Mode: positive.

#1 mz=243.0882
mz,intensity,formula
95.0871,30,
118.0714,34,
123.1148,31,
124.1183,30,
127.0405,39,
130.0608,58,
143.0622,30,
145.0763,133,C9H9N2+
146.0776,36,
157.0591,37,
170.0723,180,C10H8N3+
172.0873,999,C10H10N3+
173.0890,158,
175.0906,29,
186.0957,26,
190.0957,68,
191.1034,26,
197.0856,33,
198.0662,451,C11H8N3O+
198.1815,40,
200.0824,96,C11H10N3O+
201.0822,37,
202.1049,58,
216.0759,985,
217.0758,120,
224.0633,26,
225.0801,28,
243.0873,638,C12H11N4O2+ precursor
Which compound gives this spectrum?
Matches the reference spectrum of lumichrome. Formula C12H10N4O2, ion [M+H]+, structure Cc1cc2nc3nc(O)nc(O)c3nc2cc1C. RT = 3.4 min

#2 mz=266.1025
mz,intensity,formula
123.0467,55,
164.0356,44,C8H6NO3+
166.0511,318,C8H8NO3+
177.0898,28,
178.0501,290,C9H8NO3+
179.0535,41,
220.0972,999,C12H14NO3+
221.1018,109,
Which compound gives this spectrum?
C13H16NO5+; most likely C13H15NO5 as [M+H]+. No structure assigned. Estimated probability 0.99. RT = 3.1 min.
Chance of each structure for C13H15NO5 [M+H]+: CC(C)C(C(=O)O)N1Cc2c(O)cc(O)cc2C1=O (in silico) 0.13; Meyeroguilline A, O=C(O)CCCCN1Cc2c(O)cc(O)cc2C1=O 0.05; CCCC(C(=O)O)N1Cc2c(O)cc(O)cc2C1=O (in silico) 0.04; other 0.78

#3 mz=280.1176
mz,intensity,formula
123.0447,23,
151.0396,25,
166.0501,45,C8H8NO3+
178.0509,999,C9H8NO3+
179.0551,93,
192.0665,478,C10H10NO3+
193.0699,58,
234.1131,304,C13H16NO3+
235.1158,49,
Which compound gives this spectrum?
C14H18NO5+; most likely C14H17NO5 as [M+H]+. No structure assigned. Likely class: Carboxylic acids and derivatives. Estimated probability 1.00. RT = 3.6 min.
Chance of each structure for C14H17NO5 [M+H]+: CC(C)CC(C(=O)O)N1Cc2c(O)cc(O)cc2C1=O (in silico) 0.22; other 0.78

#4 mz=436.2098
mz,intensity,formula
102.0937,93,
109.1046,133,
112.0392,67,C5H6NO2+
116.0200,121,
123.1213,91,
130.0504,261,C5H8NO3+
131.0526,80,
142.0363,73,
143.0894,366,C8H15S+
144.0118,221,C5H6NO2S+
145.0627,167,
159.0863,397,
160.0873,97,
161.1011,395,C8H17OS+
162.0225,999,C5H8NO3S+
163.0291,64,
169.1062,205,C10H17S+
177.0355,156,C8H7N3S+•
186.1328,372,C10H20NS+
187.1158,289,C10H19OS+
199.0715,64,C8H11N2O4+
202.1085,301,C9H16NO4+
272.1295,329,
289.1485,88,C14H25O4S+
290.1389,178,C16H20NO4+
361.1776,184,
433.2788,409,
434.2704,189,
Annotation?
C18H34N3O7S+; most likely C18H33N3O7S as [M+H]+. No structure assigned. Likely class: Carboxylic acids and derivatives. Estimated probability 0.97. RT = 3.4 min

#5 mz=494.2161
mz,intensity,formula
105.0723,31,
107.0878,29,
109.1025,71,C8H13+
116.0173,214,C4H6NOS+
129.0675,39,
130.0510,32,
133.1021,234,C10H13+
142.0333,48,C6H8NOS+
144.0128,274,C5H6NO2S+
151.1129,342,C10H15O+
152.1157,36,
162.0231,999,C5H8NO3S+
163.0260,80,
164.0204,34,
169.1227,301,C10H17O2+
170.0273,38,
170.1286,36,
179.0500,71,
209.1005,40,
227.1107,181,C12H19O2S+
244.1384,78,C12H22NO2S+
245.0613,28,
245.1208,380,C12H21O3S+
246.1281,51,
262.1469,46,C12H24NO3S+
348.1481,102,C15H26NO6S+
365.1738,60,C15H29N2O6S+
419.1852,123,C18H31N2O7S+
What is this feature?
C20H36N3O9S+; most likely C20H35N3O9S as [M+H]+. No structure assigned. Likely class: Carboxylic acids and derivatives. Estimated probability 0.93. RT = 2.9 min.
Chance of each structure for C20H35N3O9S [M+H]+: NC(CCC(=O)NC(CSC(CCCCCCCO)CC(=O)O)C(=O)NCC(=O)O)C(=O)O (in silico) 0.18; other 0.82

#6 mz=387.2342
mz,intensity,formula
173.0826,18,C8H13O4+
187.0610,102,C8H11O5+
188.0668,6,
329.2331,34,
351.2191,16,
369.2271,253,C18H34NaO6+
370.2329,39,
387.2380,999,C18H36NaO7+ precursor
What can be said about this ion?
C18H36NaO7+; most likely C18H36O7 as [M+Na]+. No structure assigned. Estimated probability 0.99. RT = 3.8 min.
Chance of each structure for C18H36O7 [M+Na]+: [(2R,3R,4R,5S)-2,3,4,5,6-pentahydroxyhexyl] dodecanoate, CCCCCCCCCCCC(=O)OCC(O)C(O)C(O)C(O)CO 0.30; CCCCCCCCCCCC(=O)OC(CO)C(O)C(O)C(O)CO 0.17; CCCCCCCCCCCC(=O)OC(C(O)CO)C(O)C(O)CO 0.08; other 0.45

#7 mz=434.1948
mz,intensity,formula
109.1024,53,C8H13+
116.0170,52,C4H6NOS+
127.1126,133,C8H15O+
129.0669,32,
130.0505,65,C5H8NO3+
142.0337,39,
144.0123,72,C5H6NO2S+
159.0844,999,C8H15OS+
160.0874,75,
161.0817,39,
162.0228,241,C5H8NO3S+
179.0490,238,
184.1170,47,C10H18NS+
186.1286,21,
187.0544,32,
202.1261,170,C10H20NOS+
203.1293,22,
233.0589,129,C8H13N2O4S+
287.1419,215,
288.1422,39,
359.1642,72,C16H27N2O5S+
Best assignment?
C18H32N3O7S+; most likely C18H31N3O7S as [M+H]+. No structure assigned. Estimated probability 0.96. RT = 3.4 min.
Chance of each structure for C18H31N3O7S [M+H]+: CCCCCC(=O)CCSCC(NC(=O)CCC(N)C(=O)O)C(=O)NCC(=O)O (in silico) 0.21; other 0.79

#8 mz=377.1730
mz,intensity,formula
109.1035,41,
122.0280,157,C3H8NO2S+
127.1136,93,
130.0506,54,C5H8NO3+
142.0334,70,C6H8NOS+
159.0849,999,C8H15OS+
160.0884,83,
161.0829,37,
188.0384,112,C7H10NO3S+
202.1262,26,
232.0955,21,
234.0430,39,
248.1316,29,
251.0676,21,
Which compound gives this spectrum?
C16H29N2O6S+; most likely C16H28N2O6S as [M+H]+. No structure assigned. Likely class: Carboxylic acids and derivatives. Estimated probability 0.97. RT = 3.4 min.
Chance of each structure for C16H28N2O6S [M+H]+: CCCCCC(=O)CCSCC(NC(=O)CCC(N)C(=O)O)C(=O)O (in silico) 0.19; other 0.81

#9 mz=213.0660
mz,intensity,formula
130.0663,35,C9H8N+
158.0606,106,C10H8NO+
185.0718,999,C11H9N2O+
186.0568,242,C11H8NO2+
187.0610,25,
213.0665,659,C12H9N2O2+ precursor
What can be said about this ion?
Neutral formula C12H8N2O2 ([M+H]+); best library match 2-Amino-3H-phenoxazin-3-one, SMILES c1ccc2nc3cc(N)c(=O)cc-3oc2c1. Stereochemistry is not determined. RT = 3.9 min

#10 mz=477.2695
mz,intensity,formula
110.0676,69,
116.0743,90,
129.1029,64,C6H13N2O+
136.0755,947,C8H10NO+
137.0819,80,
140.0671,75,
178.0474,76,C4H8N3O5+
179.0529,55,
185.1066,52,
206.0215,65,
206.0467,54,C10H8NO4+
207.0989,50,C7H15N2O5+
213.1041,76,C13H13N2O+
215.0545,58,
215.1405,169,C10H19N2O3+
233.0612,95,C16H9O2+
233.1416,52,C12H17N4O+
235.1432,999,
236.1152,52,C9H18NO6+
236.1455,162,
237.0840,61,C6H13N4O6+
244.1127,82,C18H14N+
251.1447,78,C18H19O+
257.0821,51,
262.0815,55,C12H12N3O4+
263.1385,529,C14H19N2O3+
292.1248,65,
362.2034,61,
What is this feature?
C24H37N4O6+; most likely C24H36N4O6 as [M+H]+. No structure assigned. Estimated probability 0.92. RT = 2.9 min.
Chance of each structure for C24H36N4O6 [M+H]+: CC(C)C(NC(=O)C(N)Cc1ccc(O)cc1)C(=O)NC(C(=O)N1CCCC1C(=O)O)C(C)C (in silico) 0.19; other 0.81

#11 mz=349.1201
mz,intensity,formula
110.0617,22,
116.0654,19,
120.0817,20,
129.1026,20,
158.1167,27,
164.0350,17,
165.0135,19,
167.0551,21,
170.0574,19,
178.0498,26,
192.0641,45,
199.0570,20,
202.1090,39,
212.0704,84,C13H10NO2+
232.1000,17,
236.0587,35,
240.0660,820,C14H10NO3+
241.0705,263,
242.0756,17,
324.2215,19,
349.1185,999,C20H17N2O4+ precursor
What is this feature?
C20H17N2O4+; most likely C20H16N2O4 as [M+H]+. No structure assigned. Estimated probability 0.92. RT = 3.2 min

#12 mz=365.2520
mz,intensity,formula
95.0848,66,C7H11+
103.0403,275,C4H7O3+
104.0427,88,
107.0830,82,
109.1019,999,C8H13+
110.1064,105,
115.0654,58,
115.0880,52,
123.0783,58,
137.0561,59,
147.0693,53,
158.0596,64,
160.0742,61,
162.0860,67,
166.1645,56,
178.0454,52,
184.1301,59,
185.0986,110,
205.1380,61,
236.0229,79,
246.0365,59,
253.1652,59,C11H25O6+
284.2983,71,
319.1970,81,
338.0710,58,
338.2046,58,
339.1175,54,
347.0853,63,
What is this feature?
C18H37O7+; most likely C18H36O7 as [M+H]+. No structure assigned. This ion alone may not settle the call. Estimated probability 0.93. RT = 3.8 min

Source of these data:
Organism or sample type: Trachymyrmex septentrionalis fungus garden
Instrument: maXis
Study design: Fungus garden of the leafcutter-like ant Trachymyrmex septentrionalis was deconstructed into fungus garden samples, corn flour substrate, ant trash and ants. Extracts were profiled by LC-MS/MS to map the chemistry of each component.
Material: fungus garden
Extract: dichloromethane:methanol 2:1
Method: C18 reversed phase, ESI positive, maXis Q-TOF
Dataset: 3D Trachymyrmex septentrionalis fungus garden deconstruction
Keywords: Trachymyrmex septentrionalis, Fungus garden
